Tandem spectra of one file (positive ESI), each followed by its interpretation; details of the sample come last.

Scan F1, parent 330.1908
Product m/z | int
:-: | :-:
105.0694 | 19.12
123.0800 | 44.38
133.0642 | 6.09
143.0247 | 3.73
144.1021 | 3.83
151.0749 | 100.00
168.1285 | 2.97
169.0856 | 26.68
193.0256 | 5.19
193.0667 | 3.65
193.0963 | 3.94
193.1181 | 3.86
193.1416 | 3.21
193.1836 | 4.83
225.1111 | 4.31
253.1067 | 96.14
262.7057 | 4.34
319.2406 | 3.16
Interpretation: The ion is C16H28NO6+. Elutes at 295 s.
Peaks:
  105.0694 = C8H9+
  123.0800 = C8H11O+
  133.0642 = C9H9O+
  151.0749 = C9H11O2+
  169.0856 = C9H13O3+
  225.1111 = C12H17O4+
  253.1067 = C13H17O5+ (loss of C3H11NO)

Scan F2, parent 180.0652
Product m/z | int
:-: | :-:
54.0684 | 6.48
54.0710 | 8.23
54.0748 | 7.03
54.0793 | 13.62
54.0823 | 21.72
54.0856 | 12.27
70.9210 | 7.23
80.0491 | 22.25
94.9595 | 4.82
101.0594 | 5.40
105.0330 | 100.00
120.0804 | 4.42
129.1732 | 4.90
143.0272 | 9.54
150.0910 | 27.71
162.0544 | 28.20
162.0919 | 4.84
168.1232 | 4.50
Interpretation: Ion C9H10NO3+, likely [M+H]+ of C9H9NO3; structure open. Elutes at 328 s.
Peaks:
  80.0491 = C5H6N+
  105.0330 = C7H5O+ (loss of C2H5NO2)
  162.0544 = C9H8NO2+ (loss of H2O)
Ranked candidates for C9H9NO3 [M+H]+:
  Hippuric acid, O=C(O)CNC(=O)c1ccccc1, p=39%
  Adrenochrome, CN1CC(O)C2=CC(=O)C(=O)C=C21, p=7%
  none of these, p=54%

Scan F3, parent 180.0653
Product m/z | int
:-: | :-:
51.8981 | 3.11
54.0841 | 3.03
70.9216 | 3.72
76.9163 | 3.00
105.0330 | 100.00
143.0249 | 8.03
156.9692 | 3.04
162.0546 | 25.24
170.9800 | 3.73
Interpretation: Best structure, with high confidence: Hippuric acid, O=C(O)CNC(=O)c1ccccc1 (C9H9NO3, [M+H]+). Class: Benzene and substituted derivatives. Elutes at 379 s.
Peaks:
  105.0330 = C7H5O+ benzoyl
  162.0546 = C9H8NO2+ (loss of H2O)
Ranked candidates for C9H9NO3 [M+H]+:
  Hippuric acid, O=C(O)CNC(=O)c1ccccc1, p=90%
  none of these, p=10%

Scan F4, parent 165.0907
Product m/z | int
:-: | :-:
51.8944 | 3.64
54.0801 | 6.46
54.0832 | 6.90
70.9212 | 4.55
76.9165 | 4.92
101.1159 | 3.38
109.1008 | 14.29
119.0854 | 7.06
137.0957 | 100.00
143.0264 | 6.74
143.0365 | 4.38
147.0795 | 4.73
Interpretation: The ion is C10H13O2+. Elutes at 419 s.
Peaks:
  109.1008 = C8H13+ (loss of C2O2)
  119.0854 = C9H11+ (loss of CH2O2)
  137.0957 = C9H13O+ (loss of CO)
  147.0795 = C10H11O+ (loss of H2O)
Ranked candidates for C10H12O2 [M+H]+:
  Duroquinone, CC1=C(C)C(=O)C(C)=C(C)C1=O, p=7%
  Thymoquinone, CC1=CC(=O)C(C(C)C)=CC1=O, p=4%
  none of these, p=89%

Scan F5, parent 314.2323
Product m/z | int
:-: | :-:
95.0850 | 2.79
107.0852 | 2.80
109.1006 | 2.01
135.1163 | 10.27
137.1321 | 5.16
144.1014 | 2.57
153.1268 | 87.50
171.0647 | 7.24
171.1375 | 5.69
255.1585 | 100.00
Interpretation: The ion is C17H32NO4+. Class: Fatty Acyls. Elutes at 463 s.
Peaks:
  135.1163 = C10H15+
  137.1321 = C10H17+
  153.1268 = C10H17O+
  171.0647 = C8H11O4+
  171.1375 = C10H19O2+
  255.1585 = C14H23O4+ (loss of C3H9N)

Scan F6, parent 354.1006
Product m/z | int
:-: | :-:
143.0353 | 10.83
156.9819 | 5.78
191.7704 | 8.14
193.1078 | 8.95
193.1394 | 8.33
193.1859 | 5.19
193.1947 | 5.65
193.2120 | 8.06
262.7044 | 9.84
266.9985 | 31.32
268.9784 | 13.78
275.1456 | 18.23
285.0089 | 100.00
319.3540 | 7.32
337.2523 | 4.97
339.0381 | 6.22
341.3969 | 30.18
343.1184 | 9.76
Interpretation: No confident match or formula. Elutes at 509 s.

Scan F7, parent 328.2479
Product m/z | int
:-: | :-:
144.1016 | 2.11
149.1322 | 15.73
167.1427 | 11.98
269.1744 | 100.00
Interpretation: The ion is C18H34NO4+. Class: Fatty Acyls. Elutes at 515 s.
Peaks:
  149.1322 = C11H17+
  167.1427 = C11H19O+
  269.1744 = C15H25O4+ (loss of C3H9N)

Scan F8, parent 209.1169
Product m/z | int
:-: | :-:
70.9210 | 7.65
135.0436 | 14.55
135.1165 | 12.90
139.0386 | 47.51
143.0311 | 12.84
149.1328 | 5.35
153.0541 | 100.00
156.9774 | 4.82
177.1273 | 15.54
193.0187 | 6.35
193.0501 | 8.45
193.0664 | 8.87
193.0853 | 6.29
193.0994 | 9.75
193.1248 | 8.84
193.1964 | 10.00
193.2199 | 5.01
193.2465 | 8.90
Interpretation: The ion is C12H17O3+. Elutes at 518 s.
Peaks:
  135.0436 = C8H7O2+ (loss of C4H10O)
  135.1165 = C10H15+ (loss of C2H2O3)
  139.0386 = C7H7O3+ (loss of C5H10)
  153.0541 = C8H9O3+ (loss of C4H8)
  193.0853 = C11H13O3+ (loss of CH4)
Ranked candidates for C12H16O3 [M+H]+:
  Primin, CCCCCC1=CC(=O)C=C(OC)C1=O, p=13%
  none of these, p=87%

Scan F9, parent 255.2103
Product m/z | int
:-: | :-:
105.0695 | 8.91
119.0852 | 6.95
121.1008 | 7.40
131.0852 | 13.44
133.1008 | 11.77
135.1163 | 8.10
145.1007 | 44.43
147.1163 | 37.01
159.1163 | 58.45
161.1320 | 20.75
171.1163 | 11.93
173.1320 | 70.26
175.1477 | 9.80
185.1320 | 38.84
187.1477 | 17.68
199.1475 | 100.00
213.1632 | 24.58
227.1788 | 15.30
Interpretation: The ion is C19H27+. Elutes at 529 s.
Peaks:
  105.0695 = C8H9+
  119.0852 = C9H11+
  121.1008 = C9H13+
  131.0852 = C10H11+
  133.1008 = C10H13+
  135.1163 = C10H15+
  145.1007 = C11H13+
  147.1163 = C11H15+
  159.1163 = C12H15+ (loss of C7H12)
  161.1320 = C12H17+ (loss of C7H10)
  171.1163 = C13H15+ (loss of C6H12)
  173.1320 = C13H17+ (loss of C6H10)
  175.1477 = C13H19+ (loss of C6H8)
  185.1320 = C14H17+ (loss of C5H10)
  187.1477 = C14H19+ (loss of C5H8)
  199.1475 = C15H19+ (loss of C4H8)
  213.1632 = C16H21+ (loss of C3H6)
  227.1788 = C17H23+ (loss of C2H4)

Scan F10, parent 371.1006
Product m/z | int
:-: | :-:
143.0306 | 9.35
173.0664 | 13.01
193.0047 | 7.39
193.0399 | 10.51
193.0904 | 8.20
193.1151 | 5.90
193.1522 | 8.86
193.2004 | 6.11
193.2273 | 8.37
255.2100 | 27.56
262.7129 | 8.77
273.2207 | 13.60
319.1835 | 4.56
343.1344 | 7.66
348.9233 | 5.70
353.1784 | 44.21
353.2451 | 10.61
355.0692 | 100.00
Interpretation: Not annotated. Elutes at 535 s.

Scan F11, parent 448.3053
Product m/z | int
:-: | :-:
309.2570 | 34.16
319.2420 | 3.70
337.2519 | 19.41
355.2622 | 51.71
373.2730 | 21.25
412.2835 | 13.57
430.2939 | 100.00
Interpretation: The ion is C26H42NO5+. Class: Steroids and steroid derivatives. Elutes at 546 s.
Peaks:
  309.2570 = C23H33+
  337.2519 = C24H33O+
  355.2622 = C24H35O2+ (loss of C2H7NO3)
  373.2730 = C24H37O3+ (loss of C2H5NO2)
  412.2835 = C26H38NO3+ (loss of 2 H2O)
  430.2939 = C26H40NO4+ (loss of H2O)

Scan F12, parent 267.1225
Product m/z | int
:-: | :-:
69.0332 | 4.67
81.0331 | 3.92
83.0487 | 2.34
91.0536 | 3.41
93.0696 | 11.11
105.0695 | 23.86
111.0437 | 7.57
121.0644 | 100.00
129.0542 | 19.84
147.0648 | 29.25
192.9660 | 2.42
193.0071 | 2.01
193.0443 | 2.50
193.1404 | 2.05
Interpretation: The ion is C14H19O5+. Elutes at 571 s.
Peaks:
  69.0332 = C4H5O+
  93.0696 = C7H9+
  105.0695 = C8H9+
  111.0437 = C6H7O2+
  121.0644 = C8H9O+
  129.0542 = C6H9O3+
  147.0648 = C6H11O4+

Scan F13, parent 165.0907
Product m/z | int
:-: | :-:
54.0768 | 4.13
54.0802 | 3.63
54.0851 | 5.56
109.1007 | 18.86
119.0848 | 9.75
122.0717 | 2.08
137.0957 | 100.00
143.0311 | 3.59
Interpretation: The ion is C10H13O2+. Elutes at 600 s.
Peaks:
  109.1007 = C8H13+ (loss of C2O2)
  119.0848 = C9H11+ (loss of CH2O2)
  137.0957 = C9H13O+ (loss of CO)

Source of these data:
Species: Homo sapiens
Instrument: LTQ Orbitrap
Run details: method: positive ionization, DDA, LTQ Orbitrap; treatment: bilberry (Vaccinium myrtillus) supplement; material: urine; time: 360 min
Title: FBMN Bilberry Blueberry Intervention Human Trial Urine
Keywords: Metabolomics, Clinical trial, Human Urine, High Resolution LC-MS
